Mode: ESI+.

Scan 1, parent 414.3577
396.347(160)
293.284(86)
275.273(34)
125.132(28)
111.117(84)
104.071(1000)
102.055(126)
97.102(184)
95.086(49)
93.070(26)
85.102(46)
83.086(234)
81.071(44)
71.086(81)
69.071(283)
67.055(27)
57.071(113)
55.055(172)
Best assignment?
Ion formula C24H48NO4+; adduct and structure open. (p = 1.00). Collision energy 27.5.
Peak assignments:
396.347 C24H46NO3+ (H2O lost)
293.284 C20H37O+ (C4H11NO3 lost)
111.117 C8H15+
104.071 C4H10NO2+
102.055 C4H8NO2+
97.102 C7H13+
95.086 C7H11+
85.102 C6H13+
83.086 C6H11+
81.071 C6H9+
71.086 C5H11+
69.071 C5H9+
57.071 C4H9+
55.055 C4H7+

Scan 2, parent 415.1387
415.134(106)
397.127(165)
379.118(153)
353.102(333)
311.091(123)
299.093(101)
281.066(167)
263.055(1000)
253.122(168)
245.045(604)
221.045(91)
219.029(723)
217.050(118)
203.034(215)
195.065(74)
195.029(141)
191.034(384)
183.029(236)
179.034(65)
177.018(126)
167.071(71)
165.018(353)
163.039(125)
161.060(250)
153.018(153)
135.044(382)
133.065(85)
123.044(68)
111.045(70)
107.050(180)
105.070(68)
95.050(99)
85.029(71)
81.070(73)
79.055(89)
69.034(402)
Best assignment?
Ion formula C22H23O8+; adduct and structure open. (p = 0.94). Collision energy 27.5.
Peak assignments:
379.118 C22H19O6+ (2 H2O lost)
353.102 C20H17O6+ (C2H6O2 lost)
311.091 C18H15O5+ (C4H8O3 lost)
281.066 C13H13O7+ (C9H10O lost)
263.055 C13H11O6+ (C9H12O2 lost)
253.122 C17H17O2+ (C5H6O6 lost)
245.045 C13H9O5+ (C9H14O3 lost)
221.045 C11H9O5+ (C11H14O3 lost)
219.029 C11H7O5+ (C11H16O3 lost)
217.050 C12H9O4+ (C10H14O4 lost)
203.034 C11H7O4+
195.065 C10H11O4+
195.029 C9H7O5+
191.034 C10H7O4+
183.029 C8H7O5+
179.034 C9H7O4+
177.018 C9H5O4+
167.071 C9H11O3+
165.018 C8H5O4+
163.039 C9H7O3+
161.060 C10H9O2+
153.018 C7H5O4+
135.044 C8H7O2+
133.065 C9H9O+
123.044 C7H7O2+
111.045 C6H7O2+
107.050 C7H7O+
105.070 C8H9+
95.050 C6H7O+
85.029 C4H5O2+
81.070 C6H9+
79.055 C6H7+
69.034 C4H5O+

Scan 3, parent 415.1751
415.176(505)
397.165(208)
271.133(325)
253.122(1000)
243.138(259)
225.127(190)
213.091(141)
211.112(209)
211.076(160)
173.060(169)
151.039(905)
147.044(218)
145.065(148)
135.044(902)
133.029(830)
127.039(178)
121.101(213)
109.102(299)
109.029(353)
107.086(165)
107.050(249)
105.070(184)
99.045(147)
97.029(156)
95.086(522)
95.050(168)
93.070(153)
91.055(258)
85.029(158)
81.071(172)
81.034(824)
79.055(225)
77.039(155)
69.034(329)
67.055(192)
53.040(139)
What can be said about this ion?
Ion formula C23H27O7+; adduct and structure open. (p = 0.94). Collision energy 27.5.
Peak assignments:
415.176 precursor
397.165 C23H25O6+ (H2O lost)
271.133 C17H19O3+ (C6H8O4 lost)
253.122 C17H17O2+ (C6H10O5 lost)
243.138 C16H19O2+ (C7H8O5 lost)
225.127 C16H17O+ (C7H10O6 lost)
213.091 C14H13O2+
211.112 C15H15O+
211.076 C14H11O2+
173.060 C11H9O2+
151.039 C8H7O3+
147.044 C9H7O2+
145.065 C10H9O+
135.044 C8H7O2+
133.029 C8H5O2+
127.039 C6H7O3+
121.101 C9H13+
109.102 C8H13+
109.029 C6H5O2+
107.086 C8H11+
107.050 C7H7O+
105.070 C8H9+
99.045 C5H7O2+
97.029 C5H5O2+
95.086 C7H11+
95.050 C6H7O+
93.070 C7H9+
91.055 C7H7+
85.029 C4H5O2+
81.071 C6H9+
81.034 C5H5O+
79.055 C6H7+
77.039 C6H5+
69.034 C4H5O+
67.055 C5H7+
53.040 C4H5+

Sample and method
Organism listed for the study: Citrus trifoliata
Instrument: Q Exactive
Dataset: Reference metabolome of Citrus trifoliata, several tissues, redundant spectra removed
